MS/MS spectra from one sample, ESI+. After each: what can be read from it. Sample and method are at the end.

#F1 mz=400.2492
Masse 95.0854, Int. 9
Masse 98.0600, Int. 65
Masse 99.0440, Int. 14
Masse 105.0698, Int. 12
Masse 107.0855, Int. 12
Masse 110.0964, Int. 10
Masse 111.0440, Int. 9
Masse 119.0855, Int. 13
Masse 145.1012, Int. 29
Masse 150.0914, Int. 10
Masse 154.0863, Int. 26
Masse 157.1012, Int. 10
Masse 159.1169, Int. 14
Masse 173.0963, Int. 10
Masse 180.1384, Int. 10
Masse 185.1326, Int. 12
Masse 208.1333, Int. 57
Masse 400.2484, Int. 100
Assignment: Composition C24H34NO4+; not identified further. (p = 0.95). Elutes at 9.1 min.
Peak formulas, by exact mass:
- 95.0854 C7H11+
- 98.0600 C5H8NO+
- 99.0440 C5H7O2+
- 105.0698 C8H9+
- 107.0855 C8H11+
- 110.0964 C7H12N+
- 111.0440 C6H7O2+
- 119.0855 C9H11+
- 145.1012 C11H13+
- 150.0914 C9H12NO+
- 154.0863 C8H12NO2+
- 157.1012 C12H13+
- 159.1169 C12H15+
- 173.0963 C12H13O+
- 180.1384 C11H18NO+
- 185.1326 C14H17+
- 208.1333 C12H18NO2+
- 400.2484 C24H34NO4+ precursor

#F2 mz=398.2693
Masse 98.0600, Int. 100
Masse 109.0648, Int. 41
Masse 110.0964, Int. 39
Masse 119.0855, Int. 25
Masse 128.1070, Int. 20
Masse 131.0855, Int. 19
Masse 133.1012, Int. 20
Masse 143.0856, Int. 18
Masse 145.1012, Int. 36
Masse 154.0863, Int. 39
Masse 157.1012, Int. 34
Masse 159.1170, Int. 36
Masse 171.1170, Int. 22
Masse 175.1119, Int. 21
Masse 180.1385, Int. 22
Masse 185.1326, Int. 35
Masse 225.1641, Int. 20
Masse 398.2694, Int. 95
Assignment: Best ion formula, uncertain: C25H36NO3+. (p = 0.59). Elutes at 9.0 min.
Peak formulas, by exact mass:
- 98.0600 C5H8NO+
- 109.0648 C7H9O+
- 110.0964 C7H12N+
- 119.0855 C9H11+
- 128.1070 C7H14NO+
- 131.0855 C10H11+
- 143.0856 C11H11+
- 145.1012 C11H13+
- 154.0863 C8H12NO2+
- 157.1012 C12H13+
- 159.1170 C12H15+
- 171.1170 C13H15+
- 175.1119 C12H15O+
- 180.1385 C11H18NO+
- 185.1326 C14H17+
- 225.1641 C17H21+
- 398.2694 C25H36NO3+ precursor

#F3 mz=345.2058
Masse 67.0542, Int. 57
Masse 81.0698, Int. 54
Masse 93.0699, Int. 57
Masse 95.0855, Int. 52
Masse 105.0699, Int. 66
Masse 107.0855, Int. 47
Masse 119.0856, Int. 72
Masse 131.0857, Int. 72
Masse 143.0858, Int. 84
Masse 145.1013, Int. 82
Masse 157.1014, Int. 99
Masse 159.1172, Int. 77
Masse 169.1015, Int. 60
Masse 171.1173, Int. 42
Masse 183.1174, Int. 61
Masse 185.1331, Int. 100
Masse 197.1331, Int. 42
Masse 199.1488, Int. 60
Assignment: Composition C21H29O4+; not identified further. (p = 0.99). Elutes at 8.4 min.
Peak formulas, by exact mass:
- 67.0542 C5H7+
- 81.0698 C6H9+
- 93.0699 C7H9+
- 95.0855 C7H11+
- 105.0699 C8H9+
- 107.0855 C8H11+
- 119.0856 C9H11+
- 131.0857 C10H11+
- 143.0858 C11H11+
- 145.1013 C11H13+
- 157.1014 C12H13+
- 159.1172 C12H15+
- 169.1015 C13H13+
- 171.1173 C13H15+
- 183.1174 C14H15+
- 185.1331 C14H17+
- 197.1331 C15H17+
- 199.1488 C15H19+

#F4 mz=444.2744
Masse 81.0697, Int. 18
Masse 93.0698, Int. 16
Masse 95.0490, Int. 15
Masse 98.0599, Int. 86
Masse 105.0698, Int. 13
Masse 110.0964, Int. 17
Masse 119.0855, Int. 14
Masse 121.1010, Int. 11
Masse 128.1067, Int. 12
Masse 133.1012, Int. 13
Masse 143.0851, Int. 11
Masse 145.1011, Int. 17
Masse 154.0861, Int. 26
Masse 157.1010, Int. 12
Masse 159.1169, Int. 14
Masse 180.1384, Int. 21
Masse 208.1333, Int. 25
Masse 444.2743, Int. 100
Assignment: Composition C26H38NO5+; not identified further. (p = 0.99). Elutes at 9.3 min.
Peak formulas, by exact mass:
- 81.0697 C6H9+
- 93.0698 C7H9+
- 95.0490 C6H7O+
- 98.0599 C5H8NO+
- 105.0698 C8H9+
- 110.0964 C7H12N+
- 119.0855 C9H11+
- 121.1010 C9H13+
- 128.1067 C7H14NO+
- 143.0851 C11H11+
- 145.1011 C11H13+
- 154.0861 C8H12NO2+
- 157.1010 C12H13+
- 159.1169 C12H15+
- 180.1384 C11H18NO+
- 208.1333 C12H18NO2+
- 444.2743 C26H38NO5+ precursor

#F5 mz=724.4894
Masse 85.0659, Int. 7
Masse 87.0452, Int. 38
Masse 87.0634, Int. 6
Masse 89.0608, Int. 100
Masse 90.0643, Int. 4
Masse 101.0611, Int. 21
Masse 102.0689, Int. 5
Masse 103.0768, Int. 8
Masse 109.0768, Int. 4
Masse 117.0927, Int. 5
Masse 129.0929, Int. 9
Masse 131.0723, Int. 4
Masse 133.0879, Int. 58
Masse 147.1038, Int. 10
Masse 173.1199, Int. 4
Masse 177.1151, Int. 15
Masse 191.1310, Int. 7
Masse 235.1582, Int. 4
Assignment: No confident match or formula. Elutes at 9.3 min.

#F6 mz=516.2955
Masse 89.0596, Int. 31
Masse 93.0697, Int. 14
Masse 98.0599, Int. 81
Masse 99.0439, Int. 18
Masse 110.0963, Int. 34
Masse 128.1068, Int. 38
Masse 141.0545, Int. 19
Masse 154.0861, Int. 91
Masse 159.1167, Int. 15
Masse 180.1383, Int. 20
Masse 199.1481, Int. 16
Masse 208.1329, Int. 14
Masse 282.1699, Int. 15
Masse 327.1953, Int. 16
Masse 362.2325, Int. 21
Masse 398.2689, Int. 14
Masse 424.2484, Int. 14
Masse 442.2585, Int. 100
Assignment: Composition C29H42NO7+; not identified further. (p = 0.98). Elutes at 8.9 min.
Peak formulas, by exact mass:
- 93.0697 C7H9+
- 98.0599 C5H8NO+
- 99.0439 C5H7O2+
- 110.0963 C7H12N+
- 128.1068 C7H14NO+
- 141.0545 C7H9O3+
- 154.0861 C8H12NO2+
- 159.1167 C12H15+
- 180.1383 C11H18NO+
- 199.1481 C15H19+
- 208.1329 C12H18NO2+
- 282.1699 C15H24NO4+
- 327.1953 C21H27O3+
- 362.2325 C21H32NO4+
- 398.2689 C25H36NO3+
- 424.2484 C26H34NO4+ (C3H8O3 lost)
- 442.2585 C26H36NO5+ (C3H6O2 lost)

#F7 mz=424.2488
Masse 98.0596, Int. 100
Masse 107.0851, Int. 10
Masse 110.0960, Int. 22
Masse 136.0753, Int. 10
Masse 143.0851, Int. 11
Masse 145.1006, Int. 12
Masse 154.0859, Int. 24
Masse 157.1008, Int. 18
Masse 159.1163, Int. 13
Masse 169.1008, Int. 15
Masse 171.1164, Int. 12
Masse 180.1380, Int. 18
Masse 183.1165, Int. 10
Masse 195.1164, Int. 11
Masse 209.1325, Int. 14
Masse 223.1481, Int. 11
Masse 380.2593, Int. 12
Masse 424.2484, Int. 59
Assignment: Composition C26H34NO4+; not identified further. (p = 0.99). Elutes at 8.4 min.
Peak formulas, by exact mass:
- 98.0596 C5H8NO+
- 107.0851 C8H11+
- 110.0960 C7H12N+
- 136.0753 C8H10NO+
- 143.0851 C11H11+
- 145.1006 C11H13+
- 154.0859 C8H12NO2+
- 157.1008 C12H13+
- 159.1163 C12H15+
- 169.1008 C13H13+
- 171.1164 C13H15+
- 180.1380 C11H18NO+
- 183.1165 C14H15+
- 195.1164 C15H15+
- 209.1325 C16H17+
- 223.1481 C17H19+
- 380.2593 C25H34NO2+ (CO2 lost)
- 424.2484 C26H34NO4+ precursor

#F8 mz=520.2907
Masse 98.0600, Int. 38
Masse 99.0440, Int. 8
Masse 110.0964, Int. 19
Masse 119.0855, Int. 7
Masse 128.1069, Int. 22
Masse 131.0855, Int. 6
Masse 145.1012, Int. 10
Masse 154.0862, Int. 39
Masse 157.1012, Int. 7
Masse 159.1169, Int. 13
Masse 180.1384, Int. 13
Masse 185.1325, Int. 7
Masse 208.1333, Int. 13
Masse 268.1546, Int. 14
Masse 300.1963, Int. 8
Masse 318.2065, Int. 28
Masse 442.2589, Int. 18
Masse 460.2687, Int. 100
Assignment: Composition C28H42NO8+; not identified further. (p = 1.00). Elutes at 8.4 min.
Peak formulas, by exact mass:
- 98.0600 C5H8NO+
- 99.0440 C5H7O2+
- 110.0964 C7H12N+
- 119.0855 C9H11+
- 128.1069 C7H14NO+
- 131.0855 C10H11+
- 145.1012 C11H13+
- 154.0862 C8H12NO2+
- 157.1012 C12H13+
- 159.1169 C12H15+
- 180.1384 C11H18NO+
- 185.1325 C14H17+
- 208.1333 C12H18NO2+
- 268.1546 C14H22NO4+
- 300.1963 C19H26NO2+
- 318.2065 C19H28NO3+
- 442.2589 C26H36NO5+ (C2H6O3 lost)
- 460.2687 C26H38NO6+ (C2H4O2 lost)

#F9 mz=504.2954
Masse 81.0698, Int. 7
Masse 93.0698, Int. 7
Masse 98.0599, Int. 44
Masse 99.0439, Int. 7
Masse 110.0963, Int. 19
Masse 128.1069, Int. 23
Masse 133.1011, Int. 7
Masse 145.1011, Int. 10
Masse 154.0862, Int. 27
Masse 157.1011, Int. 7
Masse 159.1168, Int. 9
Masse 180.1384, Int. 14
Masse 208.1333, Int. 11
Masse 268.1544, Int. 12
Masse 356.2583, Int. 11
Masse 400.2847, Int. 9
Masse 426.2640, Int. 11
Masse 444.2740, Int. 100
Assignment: Ion C28H42NO7+, likely [M+H]+ of C28H41NO7; structure open. (p = 0.75). Elutes at 9.3 min.
Peak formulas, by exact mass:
- 81.0698 C6H9+
- 93.0698 C7H9+
- 98.0599 C5H8NO+
- 99.0439 C5H7O2+
- 110.0963 C7H12N+
- 128.1069 C7H14NO+
- 145.1011 C11H13+
- 154.0862 C8H12NO2+
- 157.1011 C12H13+
- 159.1168 C12H15+
- 180.1384 C11H18NO+
- 208.1333 C12H18NO2+
- 268.1544 C14H22NO4+
- 356.2583 C23H34NO2+
- 400.2847 C25H38NO3+
- 426.2640 C26H36NO4+ (C2H6O3 lost)
- 444.2740 C26H38NO5+ (C2H4O2 lost)
Structure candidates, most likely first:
- 18% CC(=O)OC(C)C=CC(=O)NC1CC(C)C(CC=C(C)C=CC2OC3(CC3)CC3(CO3)C2O)OC1C as [M+H]+
- 9% Spliceostatin B, C=C1CC(C=CC(C)=CCC2OC(C)C(NC(=O)C=CC(C)OC(C)=O)CC2C)OC(CC(=O)O)C1 as [M+H]+
- 3% COC1(C)CC2(CO2)C(O)C(C=CC(C)=CCC2OC(C)C(NC(=O)C=CC(C)OC(C)=O)CC2C)O1 as [M+H-H2O]+
- 70% other

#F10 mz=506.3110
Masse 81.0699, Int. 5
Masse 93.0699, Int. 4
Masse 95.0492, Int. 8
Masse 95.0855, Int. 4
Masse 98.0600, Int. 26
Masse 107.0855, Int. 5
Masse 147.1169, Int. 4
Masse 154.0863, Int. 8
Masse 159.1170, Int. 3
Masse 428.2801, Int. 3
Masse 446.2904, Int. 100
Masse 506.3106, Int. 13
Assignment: Ion C28H44NO7+, likely [M+H]+ of C28H43NO7; structure open. (p = 0.86). Elutes at 9.4 min.
Peak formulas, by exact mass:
- 81.0699 C6H9+
- 93.0699 C7H9+
- 95.0492 C6H7O+
- 98.0600 C5H8NO+
- 107.0855 C8H11+
- 154.0863 C8H12NO2+
- 446.2904 C26H40NO5+ (C2H4O2 lost)
- 506.3106 C28H44NO7+ precursor

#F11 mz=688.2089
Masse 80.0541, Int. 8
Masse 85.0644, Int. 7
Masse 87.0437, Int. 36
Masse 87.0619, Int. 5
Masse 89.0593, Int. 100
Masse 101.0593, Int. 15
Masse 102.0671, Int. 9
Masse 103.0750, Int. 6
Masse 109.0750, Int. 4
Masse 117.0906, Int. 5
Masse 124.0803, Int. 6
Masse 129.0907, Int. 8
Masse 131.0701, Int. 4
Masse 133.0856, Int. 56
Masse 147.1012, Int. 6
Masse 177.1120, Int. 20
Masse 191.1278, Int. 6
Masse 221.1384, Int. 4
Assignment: Precursor ion composition C29H38NO18+; no structure assigned. Elutes at 8.9 min.
Peak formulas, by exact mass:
- 85.0644 C5H9O+
- 87.0437 C4H7O2+
- 89.0593 C4H9O2+
- 101.0593 C5H9O2+
- 103.0750 C5H11O2+
- 117.0906 C6H13O2+
- 129.0907 C7H13O2+
- 131.0701 C6H11O3+
- 147.1012 C7H15O3+
- 177.1120 C8H17O4+
- 191.1278 C9H19O4+
- 221.1384 C10H21O5+

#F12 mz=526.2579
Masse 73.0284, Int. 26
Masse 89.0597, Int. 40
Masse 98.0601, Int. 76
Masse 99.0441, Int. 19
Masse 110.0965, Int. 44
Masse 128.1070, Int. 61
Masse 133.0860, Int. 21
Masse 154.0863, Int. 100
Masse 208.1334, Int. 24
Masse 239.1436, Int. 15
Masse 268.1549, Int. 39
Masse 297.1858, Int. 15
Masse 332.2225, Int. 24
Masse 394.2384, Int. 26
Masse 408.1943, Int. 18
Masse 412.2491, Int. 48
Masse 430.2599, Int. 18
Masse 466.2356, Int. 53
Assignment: Ion C27H41ClNO7+, likely [M+H]+ of C27H40ClNO7; structure open. (p = 0.91). Elutes at 8.5 min.
Peak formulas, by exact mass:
- 73.0284 C3H5O2+
- 98.0601 C5H8NO+
- 99.0441 C5H7O2+
- 110.0965 C7H12N+
- 128.1070 C7H14NO+
- 154.0863 C8H12NO2+
- 208.1334 C12H18NO2+
- 239.1436 C17H19O+
- 268.1549 C14H22NO4+
- 297.1858 C17H28ClNO+•
- 332.2225 C20H30NO3+
- 394.2384 C25H32NO3+
- 408.1943 C22H31ClNO4+
- 412.2491 C25H34NO4+
- 466.2356 C25H37ClNO5+ (C2H4O2 lost)
Structure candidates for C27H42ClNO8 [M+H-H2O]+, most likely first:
- 10% CC(=O)OC(C)C=CC(=O)NC1CC(C)C(CC=C(C)C=CC2OC(C)(O)CC(O)(CCl)C2O)OC1C
- 90% other

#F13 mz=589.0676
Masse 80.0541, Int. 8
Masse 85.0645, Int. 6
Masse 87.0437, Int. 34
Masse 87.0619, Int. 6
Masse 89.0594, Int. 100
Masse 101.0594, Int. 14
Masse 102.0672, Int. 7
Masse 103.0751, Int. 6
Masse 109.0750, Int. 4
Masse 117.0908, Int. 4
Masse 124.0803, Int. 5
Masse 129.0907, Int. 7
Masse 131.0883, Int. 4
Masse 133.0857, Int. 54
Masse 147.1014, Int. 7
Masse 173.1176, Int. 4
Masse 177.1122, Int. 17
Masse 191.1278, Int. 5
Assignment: Formula C22H20O19 ([M+H]+), rings plus double bonds: 13. No structure assigned. Elutes at 8.7 min.
Peak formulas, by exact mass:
- 85.0645 C5H9O+
- 87.0437 C4H7O2+
- 89.0594 C4H9O2+
- 101.0594 C5H9O2+
- 103.0751 C5H11O2+
- 117.0908 C6H13O2+
- 129.0907 C7H13O2+

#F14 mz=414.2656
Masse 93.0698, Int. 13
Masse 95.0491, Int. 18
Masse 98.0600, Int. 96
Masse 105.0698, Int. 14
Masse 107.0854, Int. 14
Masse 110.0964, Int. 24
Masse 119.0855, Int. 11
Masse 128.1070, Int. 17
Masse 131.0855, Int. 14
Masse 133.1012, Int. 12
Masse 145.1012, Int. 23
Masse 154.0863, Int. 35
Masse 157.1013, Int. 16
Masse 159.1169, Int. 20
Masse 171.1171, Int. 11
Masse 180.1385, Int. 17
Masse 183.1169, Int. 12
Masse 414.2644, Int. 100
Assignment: Composition C25H36NO4+; not identified further. (p = 0.96). Elutes at 8.5 min.
Peak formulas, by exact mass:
- 93.0698 C7H9+
- 95.0491 C6H7O+
- 98.0600 C5H8NO+
- 105.0698 C8H9+
- 107.0854 C8H11+
- 110.0964 C7H12N+
- 119.0855 C9H11+
- 128.1070 C7H14NO+
- 131.0855 C10H11+
- 145.1012 C11H13+
- 154.0863 C8H12NO2+
- 157.1013 C12H13+
- 159.1169 C12H15+
- 171.1171 C13H15+
- 180.1385 C11H18NO+
- 183.1169 C14H15+
- 414.2644 C25H36NO4+ precursor

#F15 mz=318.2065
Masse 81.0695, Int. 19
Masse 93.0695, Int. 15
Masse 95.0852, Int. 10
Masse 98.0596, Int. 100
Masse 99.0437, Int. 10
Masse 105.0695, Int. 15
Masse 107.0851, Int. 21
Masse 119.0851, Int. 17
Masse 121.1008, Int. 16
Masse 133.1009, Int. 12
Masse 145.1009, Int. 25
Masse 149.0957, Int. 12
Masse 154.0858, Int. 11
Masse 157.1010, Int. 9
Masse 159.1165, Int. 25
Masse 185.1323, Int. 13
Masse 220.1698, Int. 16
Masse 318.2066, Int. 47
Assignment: Composition C19H28NO3+; not identified further. (p = 0.99). Elutes at 8.4 min.
Peak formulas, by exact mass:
- 81.0695 C6H9+
- 93.0695 C7H9+
- 95.0852 C7H11+
- 98.0596 C5H8NO+
- 99.0437 C5H7O2+
- 105.0695 C8H9+
- 107.0851 C8H11+
- 119.0851 C9H11+
- 121.1008 C9H13+
- 145.1009 C11H13+
- 149.0957 C10H13O+
- 154.0858 C8H12NO2+
- 157.1010 C12H13+
- 159.1165 C12H15+
- 185.1323 C14H17+
- 220.1698 C14H22NO+ (C5H6O2 lost)
- 318.2066 C19H28NO3+ precursor

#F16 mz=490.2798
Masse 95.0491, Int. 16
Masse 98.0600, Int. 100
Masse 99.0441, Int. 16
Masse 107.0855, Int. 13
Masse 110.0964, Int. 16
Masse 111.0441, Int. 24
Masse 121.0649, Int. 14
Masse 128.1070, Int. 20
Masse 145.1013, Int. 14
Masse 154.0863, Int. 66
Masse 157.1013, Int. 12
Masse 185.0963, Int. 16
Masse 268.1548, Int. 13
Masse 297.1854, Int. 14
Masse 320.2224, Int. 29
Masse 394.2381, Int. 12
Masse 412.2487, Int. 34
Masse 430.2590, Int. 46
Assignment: Composition C27H40NO7+; not identified further. (p = 1.00). Elutes at 8.4 min.
Peak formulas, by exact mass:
- 95.0491 C6H7O+
- 98.0600 C5H8NO+
- 99.0441 C5H7O2+
- 107.0855 C8H11+
- 110.0964 C7H12N+
- 111.0441 C6H7O2+
- 121.0649 C8H9O+
- 128.1070 C7H14NO+
- 145.1013 C11H13+
- 154.0863 C8H12NO2+
- 157.1013 C12H13+
- 185.0963 C13H13O+
- 268.1548 C14H22NO4+
- 297.1854 C20H25O2+
- 320.2224 C19H30NO3+
- 394.2381 C25H32NO3+ (C2H8O4 lost)
- 412.2487 C25H34NO4+ (C2H6O3 lost)
- 430.2590 C25H36NO5+ (C2H4O2 lost)

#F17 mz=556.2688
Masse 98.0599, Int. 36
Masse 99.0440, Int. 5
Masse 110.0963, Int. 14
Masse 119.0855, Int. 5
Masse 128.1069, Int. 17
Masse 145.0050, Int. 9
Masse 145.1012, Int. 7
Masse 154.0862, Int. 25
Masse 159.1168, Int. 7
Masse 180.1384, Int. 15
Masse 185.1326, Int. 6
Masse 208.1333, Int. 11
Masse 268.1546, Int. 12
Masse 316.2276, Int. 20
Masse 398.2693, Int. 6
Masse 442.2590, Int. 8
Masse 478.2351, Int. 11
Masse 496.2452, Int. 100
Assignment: Ion C28H43ClNO8+, likely [M+H]+ of C28H42ClNO8; structure open. (p = 0.91). Elutes at 8.5 min.
Peak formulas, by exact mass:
- 98.0599 C5H8NO+
- 99.0440 C5H7O2+
- 110.0963 C7H12N+
- 119.0855 C9H11+
- 128.1069 C7H14NO+
- 145.0050 C6H6ClO2+
- 145.1012 C11H13+
- 154.0862 C8H12NO2+
- 159.1168 C12H15+
- 180.1384 C11H18NO+
- 185.1326 C14H17+
- 208.1333 C12H18NO2+
- 268.1546 C14H22NO4+
- 316.2276 C20H30NO2+
- 398.2693 C25H36NO3+
- 442.2590 C26H36NO5+
- 478.2351 C26H37ClNO5+ (C2H6O3 lost)
- 496.2452 C26H39ClNO6+ (C2H4O2 lost)
Structure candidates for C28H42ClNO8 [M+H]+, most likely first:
- 18% Spliceostatin F, CC(=O)OC(C)C=CC(=O)NC1CC(C)C(CC=C(C)C=CC2CC(O)(CCl)CC(CC(=O)O)O2)OC1C
- 82% other

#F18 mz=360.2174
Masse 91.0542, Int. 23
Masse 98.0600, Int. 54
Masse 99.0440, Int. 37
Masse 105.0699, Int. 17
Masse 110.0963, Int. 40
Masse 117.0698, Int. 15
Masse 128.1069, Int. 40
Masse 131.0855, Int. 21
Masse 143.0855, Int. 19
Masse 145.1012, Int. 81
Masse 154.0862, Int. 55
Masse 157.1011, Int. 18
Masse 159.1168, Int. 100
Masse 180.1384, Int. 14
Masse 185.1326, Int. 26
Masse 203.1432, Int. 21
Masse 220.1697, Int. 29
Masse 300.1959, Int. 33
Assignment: Precursor ion composition C21H30NO4+; no structure assigned. Elutes at 8.4 min.
Peak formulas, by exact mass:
- 91.0542 C7H7+
- 99.0440 C5H7O2+
- 105.0699 C8H9+
- 117.0698 C9H9+
- 131.0855 C10H11+
- 143.0855 C11H11+
- 145.1012 C11H13+
- 154.0862 C8H12NO2+
- 157.1011 C12H13+
- 159.1168 C12H15+
- 180.1384 C11H18NO+
- 185.1326 C14H17+
- 203.1432 C14H19O+
- 220.1697 C14H22NO+
- 300.1959 C19H26NO2+ (C2H4O2 lost)

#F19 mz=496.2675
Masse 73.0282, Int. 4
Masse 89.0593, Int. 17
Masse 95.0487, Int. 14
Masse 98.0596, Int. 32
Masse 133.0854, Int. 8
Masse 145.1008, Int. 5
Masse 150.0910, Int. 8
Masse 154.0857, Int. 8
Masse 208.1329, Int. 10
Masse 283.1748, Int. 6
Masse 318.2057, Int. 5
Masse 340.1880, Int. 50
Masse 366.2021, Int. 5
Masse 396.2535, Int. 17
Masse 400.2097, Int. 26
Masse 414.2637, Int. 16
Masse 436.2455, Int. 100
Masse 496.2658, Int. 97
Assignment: Ion C27H39NNaO6+, likely [M+Na]+ of C27H39NO6; structure open. (p = 0.99). Elutes at 9.4 min.
Peak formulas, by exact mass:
- 73.0282 C3H5O2+
- 95.0487 C6H7O+
- 98.0596 C5H8NO+
- 145.1008 C11H13+
- 150.0910 C9H12NO+
- 154.0857 C8H12NO2+
- 208.1329 C12H18NO2+
- 318.2057 C19H28NO3+
- 340.1880 C19H27NNaO3+
- 396.2535 C25H34NO3+
- 400.2097 C21H31NNaO5+ (C6H8O lost)
- 414.2637 C25H36NO4+ (C2H3NaO2 lost)
- 436.2455 C25H35NNaO4+ (C2H4O2 lost)
- 496.2658 C27H39NNaO6+ precursor
Structure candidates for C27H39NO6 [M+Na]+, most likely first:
- 19% CC(=O)OC(C)C=CC(=O)NC1CC(C)C(CC=C(C)C=CC2CC3(C=C(C)O2)CO3)OC1C (in silico)
- 5% CC(=O)OC(C)C=CC(=O)NC1CC(C)C(=CC=C(C)C=CC2CC3(CCO2)OC3C)OC1C
- 76% other

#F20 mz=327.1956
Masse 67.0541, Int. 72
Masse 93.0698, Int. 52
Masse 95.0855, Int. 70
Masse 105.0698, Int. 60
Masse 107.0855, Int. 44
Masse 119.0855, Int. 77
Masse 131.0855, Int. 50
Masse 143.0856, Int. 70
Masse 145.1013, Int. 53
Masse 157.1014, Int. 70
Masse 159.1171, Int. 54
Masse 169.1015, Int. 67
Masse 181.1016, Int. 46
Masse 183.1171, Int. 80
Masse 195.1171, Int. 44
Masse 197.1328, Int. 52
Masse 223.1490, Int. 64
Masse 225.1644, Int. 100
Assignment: Composition C21H27O3+; not identified further. (p = 1.00). Elutes at 8.4 min.
Peak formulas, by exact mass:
- 67.0541 C5H7+
- 93.0698 C7H9+
- 95.0855 C7H11+
- 105.0698 C8H9+
- 107.0855 C8H11+
- 119.0855 C9H11+
- 131.0855 C10H11+
- 143.0856 C11H11+
- 145.1013 C11H13+
- 157.1014 C12H13+
- 159.1171 C12H15+
- 169.1015 C13H13+
- 181.1016 C14H13+
- 183.1171 C14H15+
- 195.1171 C15H15+
- 197.1328 C15H17+
- 225.1644 C17H21+

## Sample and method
Source: Burkholderia
Instrument: Orbitrap ID-X
Preparation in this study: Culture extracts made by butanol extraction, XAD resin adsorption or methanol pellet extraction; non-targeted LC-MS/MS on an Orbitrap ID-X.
Medium: M9
Extract: XAD resin
Method: Orbitrap ID-X LC-MS/MS
Dataset: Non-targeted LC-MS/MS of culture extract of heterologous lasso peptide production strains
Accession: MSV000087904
